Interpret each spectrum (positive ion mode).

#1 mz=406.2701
large (>25%): 86.0970 [C5H12N+] 180.1019 [C10H14NO2+] 199.1805 [C11H23N2O+]. small (<25%): 120.0810 [C8H10N+] 227.1754 [C12H23N2O2+] 293.1859.
-> Likely formula C22H35N3O4 ([M+H]+, ion C22H36N3O4+). (p = 0.99). Retention time: 376 s.
Candidates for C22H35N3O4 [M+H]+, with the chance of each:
- COC(=O)C(Cc1ccccc1)NC(=O)C(CC(C)C)NC(=O)C(N)CC(C)C (in silico): 0.19
- other: 0.81

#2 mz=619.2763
large (>25%): 86.0970 [C5H12N+] 436.2233 [C25H30N3O4+] 480.2130 [C26H30N3O6+] 619.2752 [precursor]. small (<25%): 84.0450 [C4H6NO+] 84.0814 [C5H10N+] 102.0555 [C4H8NO2+] 116.0709 [C5H10NO2+] 120.0811 [C8H10N+] 129.1022 [C6H13N2O+] 136.0761 [C8H10NO+] 144.0656 [C6H10NO3+] 180.1020 [C10H14NO2+] 200.1392 [C9H18N3O2+] 215.1394 [C10H19N2O3+] 227.1029 [C10H15N2O4+] 228.1349 [C10H18N3O3+] 233.1653 [C14H21N2O+] 245.1106 261.1607 [C15H21N2O2+] 317.1507 [C17H21N2O4+] 348.1710 [C21H22N3O2+] 375.2055 406.1750 [C20H26N2O7+•] 407.1852 [C25H27O5+] 418.2134 [C25H28N3O3+] 434.2077 [C25H28N3O4+] 601.2657 [C33H37N4O7+ (loss of H2O)].
-> Likely formula C33H38N4O8 ([M+H]+, ion C33H39N4O8+). Likely class: Tetrapyrroles and derivatives. (p = 0.97). Retention time: 373 s.

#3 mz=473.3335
large (>25%): 86.0970 [C5H12N+] 146.1176 [C7H16NO2+] 187.1442 [C9H19N2O2+] 215.1392 [C10H19N2O3+] 259.2018 [C13H27N2O3+]. small (<25%): 84.0450 101.0714 [C4H9N2O+] 116.0710 120.0810 142.1228 [C8H16NO+] 143.1180 [C7H15N2O+] 197.1289 199.1804 [C11H23N2O+] 227.1755 328.2229 [C16H30N3O4+].
-> Likely formula C23H44N4O6 ([M+H]+, ion C23H45N4O6+). (p = 0.99). Retention time: 374 s.
Candidates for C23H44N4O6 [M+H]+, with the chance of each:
- COC(=O)C(CC(C)C)NC(=O)C(CC(C)C)NC(=O)C(CC(C)C)NC(=O)C(N)C(C)O (in silico): 0.10
- other: 0.90

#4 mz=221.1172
large (>25%): 91.0547 [C7H7+] 93.0704 [C7H9+] 95.0860 [C7H11+] 105.0702 [C8H9+] 109.1016 [C8H13+] 119.0858 [C9H11+] 121.0651 [C8H9O+] 129.0700 [C10H9+ (loss of C3H8O3)] 133.0650 [C9H9O+ (loss of C4H8O2)] 133.1013 [C10H13+ (loss of C3H4O3)] 137.0964 [C9H13O+ (loss of C4H4O2)] 139.0754 [C8H11O2+ (loss of C5H6O)] 143.0856 [C11H11+ (loss of C2H6O3)] 147.0442 [C9H7O2+ (loss of C4H10O)] 147.0805 [C10H11O+ (loss of C3H6O2)] 147.1169 [C11H15+ (loss of C2H2O3)] 161.0960 [C11H13O+ (loss of C2H4O2)] 175.1119 [C12H15O+ (loss of CH2O2)] 179.1060 [C11H15O2+ (loss of C2H2O)] 203.1067 [C13H15O2+ (loss of H2O)] 203.1431 221.1169 [precursor]. small (<25%): 79.0549 [C6H7+] 107.0495 [C7H7O+] 145.1012 [C11H13+ (loss of C2H4O3)] 161.0599 [C10H9O2+ (loss of C3H8O)] 165.0911 [C10H13O2+ (loss of C3H4O)] 189.0905 [C12H13O2+ (loss of CH4O)].
-> Ion formula C13H17O3+; adduct and structure open. (p = 1.00). Retention time: 376 s.

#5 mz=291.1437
large (>25%): 87.0446 [C4H7O2+] 101.0602 [C5H9O2+] 119.0705 [C5H11O3+]. small (<25%): 93.0704 [C7H9+] 95.0861 [C7H11+] 105.0551 [C4H9O3+] 105.0702 [C8H9+] 107.0496 [C7H7O+] 107.0860 [C8H11+] 109.0652 [C7H9O+] 109.1015 [C8H13+] 111.0808 [C7H11O+] 121.1014 [C9H13+] 123.0807 [C8H11O+] 124.0759 131.0857 [C10H11+] 135.0806 [C9H11O+] 145.1013 [C11H13+] 149.0962 [C10H13O+] 151.0754 [C9H11O2+] 155.0703 [C8H11O3+] 157.1012 [C12H13+] 173.0811 [C8H13O4+] 189.1273 190.0859 191.1431 207.1381 233.1535.
-> Likely formula C13H22O7 ([M+H]+, ion C13H23O7+). (p = 0.98). Retention time: 375 s.

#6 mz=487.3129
large (>25%): 86.0970 [C5H12N+] 146.1176 [C7H16NO2+] 169.0972 [C8H13N2O2+] 201.1233 [C9H17N2O3+] 215.1391 [C10H19N2O3+] 229.1185 [C10H17N2O4+] 243.1341 [C11H19N2O4+] 259.2018 [C13H27N2O3+]. small (<25%): 84.0450 [C4H6NO+] 84.0813 102.0554 [C4H8NO2+] 104.0533 116.0709 [C5H10NO2+] 120.0810 [C8H10N+] 130.0864 141.1022 153.1023 [C8H13N2O+] 156.1020 [C8H14NO2+] 170.1177 [C9H16NO2+] 183.1131 [C9H15N2O2+] 183.1490 [C10H19N2O+] 211.1446 [C11H19N2O2+] 228.1343 243.1705 [C12H23N2O3+] 245.1860 [C12H25N2O3+] 277.1557 297.1800 342.2037 [C16H28N3O5+].
-> Likely formula C23H42N4O7 ([M+H]+, ion C23H43N4O7+). Likely class: Polypeptides. (p = 0.94). Retention time: 376 s.

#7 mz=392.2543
large (>25%): 86.0970 [C5H12N+] 120.0810 [C8H10N+] 219.1493 [C13H19N2O+]. small (<25%): 91.0547 93.0703 99.0445 136.0619 146.1176 [C7H16NO2+] 149.0236 180.1020 [C10H14NO2+] 181.1221 185.1649 [C10H21N2O+] 213.1598 [C11H21N2O2+] 245.1860 247.1444 [C14H19N2O2+] 293.1859.
-> Likely formula C21H33N3O4 ([M+H]+, ion C21H34N3O4+). (p = 0.98). Retention time: 373 s.

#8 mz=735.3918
large (>25%): 86.0970 [C5H12N+] 116.0709 [C5H10NO2+] 120.0810 [C8H10N+] 219.1492 [C13H19N2O+] 247.1442 [C14H19N2O2+] 390.2022 [C20H28N3O5+] 447.2238 590.2822 [C28H40N5O9+]. small (<25%): 84.0450 [C4H6NO+] 136.0758 [C8H10NO+] 146.1176 [C7H16NO2+] 155.0811 [C7H11N2O2+] 173.0922 [C7H13N2O3+] 180.1020 [C10H14NO2+] 183.0765 [C8H11N2O3+] 183.1491 [C10H19N2O+] 197.1287 [C10H17N2O2+] 201.0870 [C8H13N2O4+] 211.1442 [C11H19N2O2+] 243.1703 [C12H23N2O3+] 257.1493 [C12H21N2O4+] 261.1266 271.1649 [C13H23N2O4+] 326.1350 [C14H20N3O6+] 344.1457 [C14H22N3O7+] 489.2554 [C21H37N4O9+] 562.2871 [C27H40N5O8+] 735.3949 [precursor].
-> Likely formula C35H54N6O11 ([M+H]+, ion C35H55N6O11+). (p = 0.94). Retention time: 373 s.

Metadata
Source given for the study: environmental samples
MS platform: Q Exactive
Material: seawater dissolved organic matter
Method: positive mode
Extract: PPL solid-phase extraction
Project: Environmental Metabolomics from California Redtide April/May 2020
